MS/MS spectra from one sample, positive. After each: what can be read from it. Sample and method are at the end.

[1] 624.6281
[266.2843,236] "C18H36N+"
[284.2949,458] "C18H38NO+"
[302.3055,89] "C18H40NO2+"
[340.3576,220] "C22H46NO+"
[588.6068,71] "C40H78NO+ (loss of 2 H2O)"
[606.6179,1000] "C40H80NO2+ (loss of H2O)"
ID: [M+H]+ of Cer 40:0;O2, C40H81NO3; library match, given at the level the spectrum supports. Compound class: ceramide. Elutes at 3860 s.

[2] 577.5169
[95.0857,507] "C7H11+"
[97.1013,244] "C7H13+"
[109.1014,334] "C8H13+"
[121.1013,184] "C9H13+"
[123.1170,190] "C9H15+"
[135.1169,175] "C10H15+"
[149.1325,108] "C11H17+"
[239.2371,136] "C16H31O+"
[265.2527,194] "C18H33O+"
[577.5187,1000] "C37H69O4+ precursor"
ID: Composition C37H69O4+; not identified further. Likely class: Glycerolipids. Elutes at 3894 s.

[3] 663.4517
[383.1410,64] "C22H24O4P+"
[439.2030,388] "C26H32O4P+"
[495.2660,1000] "C30H40O4P+"
[551.3277,216] "C34H48O4P+"
ID: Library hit: Tris(2,4-di-tert-butylphenyl)phosphate; C42H63O4P; [M+H]+; CC(C)(C)c1ccc(OP(=O)(Oc2ccc(C(C)(C)C)cc2C(C)(C)C)Oc2ccc(C(C)(C)C)cc2C(C)(C)C)c(C(C)(C)C)c1. Elutes at 3894 s.

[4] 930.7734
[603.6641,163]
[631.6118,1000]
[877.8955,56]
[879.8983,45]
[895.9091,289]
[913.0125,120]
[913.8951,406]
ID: Unassigned. Elutes at 3899 s.

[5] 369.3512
[95.0856,469] "C7H11+"
[109.1012,535] "C8H13+"
[121.1012,258] "C9H13+"
[123.1169,267] "C9H15+"
[135.1168,543] "C10H15+"
[147.1169,818] "C11H15+"
[149.1324,333] "C11H17+"
[161.1324,654] "C12H17+"
[175.1479,309] "C13H19+"
[369.3519,1000] "C27H45+ precursor"
ID: Composition C27H45+; not identified further. Likely class: Steroids and steroid derivatives. Elutes at 3900 s.

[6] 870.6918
[125.0000,60] "C2H6O4P+"
[184.0735,1000] "C5H15NO4P+"
ID: C50H97NO8P+; most likely C50H96NO8P as [M+H]+. No structure assigned. Likely class: Glycerophospholipids. Elutes at 3915 s.

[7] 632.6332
[252.2686,125] "C17H34N+"
[264.2686,1000] "C18H34N+"
[282.2793,202] "C18H36NO+"
[293.2113,50]
[294.2145,46]
[632.6315,70] "C42H82NO2+ precursor"
ID: Fragments are those of a ceramide. Mass fits Cer 18:1;O2/24:0, C42H83NO3, as [M+H-H2O]+. Double-bond positions are not determined. Elutes at 3922 s.

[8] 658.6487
[252.2691,98] "C17H34N+"
[264.2692,768] "C18H34N+"
[280.3006,130] "C19H38N+"
[282.2800,150] "C18H36NO+"
[292.3006,1000] "C20H38N+"
[310.3113,201] "C20H40NO+"
ID: ceramide; Cer 44:2;O2; C44H85NO3; [M+H-H2O]+. Sum composition; the individual chains are not resolved. Elutes at 3927 s.

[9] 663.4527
[383.1412,64] "C22H24O4P+"
[439.2030,348] "C26H32O4P+"
[495.2659,1000] "C30H40O4P+"
[551.3277,219] "C34H48O4P+"
ID: Tris(2,4-di-tert-butylphenyl)phosphate, C42H63O4P, [M+H]+, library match (level 2). SMILES CC(C)(C)c1ccc(OP(=O)(Oc2ccc(C(C)(C)C)cc2C(C)(C)C)Oc2ccc(C(C)(C)C)cc2C(C)(C)C)c(C(C)(C)C)c1. (Organic phosphoric acids and derivatives). Elutes at 3954 s.

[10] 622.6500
[267.2686,146] "C18H35O+"
[268.3003,10] "C18H38N+"
[295.3004,9] "C20H39O+"
[300.3264,12] "C19H42NO+"
[323.3314,198] "C22H43O+"
[356.3885,9] "C23H50NO+"
[604.6400,35] "C41H82NO+ (loss of H2O)"
[622.6495,1000] "C41H84NO2+ precursor"
ID: Best ion formula, uncertain: C41H84NO2+. Elutes at 3965 s.

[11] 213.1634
[93.0700,21] "C7H9+"
[119.0856,24] "C9H11+ (loss of C7H10)"
[133.1013,18] "C10H13+ (loss of C6H8)"
[143.0855,65] "C11H11+ (loss of C5H10)"
[157.1012,255] "C12H13+ (loss of C4H8)"
[171.1168,147] "C13H15+ (loss of C3H6)"
[184.1245,17]
[185.1323,36] "C14H17+ (loss of C2H4)"
[198.1402,45]
[213.1637,1000] "C16H21+ precursor"
ID: Composition C16H21+; not identified further. Elutes at 3974 s.

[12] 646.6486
[252.2688,136] "C17H34N+"
[264.2689,1000] "C18H34N+"
[278.2844,97] "C19H36N+"
[282.2795,194] "C18H36NO+"
ID: ceramide; Cer 18:1;O2/25:0; C43H85NO3; [M+H-H2O]+. Elutes at 3984 s.

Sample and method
Source: Mus musculus; MERS coronavirus
MS platform: LTQ Orbitrap Velos
Study design: Lipidomics of lungs from hDPP4 transgenic mice infected with mouse-adapted icMERS-CoV at two doses, compared with mock-infected controls, sampled on days 2, 4 and 7. The study is part of a multi-omics compendium of host responses to viral infection.
This injection: method: lipidomics LC-MS/MS positive mode, LTQ Orbitrap Velos, HSS T3; time: day 2; dose: 5x10^4 pfu; material: lung; treatment: icMERS-CoV MA1 infection, 5x10^4 pfu; strain: C57BL/6J-hDPP4
Project: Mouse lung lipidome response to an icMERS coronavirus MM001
